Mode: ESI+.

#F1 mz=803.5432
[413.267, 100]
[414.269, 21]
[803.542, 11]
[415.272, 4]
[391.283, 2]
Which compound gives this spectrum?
Ion formula C48H76NaO8+; adduct and structure open. Retention time: 337 s.

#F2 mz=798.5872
[391.285, 100] [C24H39O4+]
[413.265, 74]
[373.274, 61] [C24H37O3+]
[408.310, 56] [C24H42NO4+]
[355.263, 50] [C24H35O2+]
[309.257, 35] [C23H33+]
[392.288, 28]
[356.266, 15]
[409.313, 15]
[374.276, 15]
[337.253, 11] [C24H33O+]
[310.262, 7]
[798.578, 5]
[375.278, 5]
[286.272, 5]
[338.257, 4]
[401.256, 4]
[161.131, 4]
[410.147, 3]
[410.255, 3]
[409.146, 3]
[409.259, 3]
[227.177, 3]
[298.084, 3]
[163.149, 3]
[412.259, 3]
[319.242, 3]
[175.152, 2]
[215.179, 2]
[207.137, 2]
[408.233, 2]
[271.175, 2]
[411.222, 2]
What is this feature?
Ion formula C48H80NO8+; adduct and structure open. This ion alone may not settle the call. Retention time: 338 s.

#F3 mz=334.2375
[334.238, 100] [precursor]
[123.044, 11] [C7H7O2+]
[314.274, 6]
[300.189, 3]
Which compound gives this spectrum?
Ion formula C20H32NO3+; adduct and structure open. Retention time: 341 s.

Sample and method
Organism: Homo sapiens
Instrument: maXis
Study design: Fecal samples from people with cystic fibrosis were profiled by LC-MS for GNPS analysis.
Clinical group: cystic fibrosis
Material: feces
Study: CF Fecal study
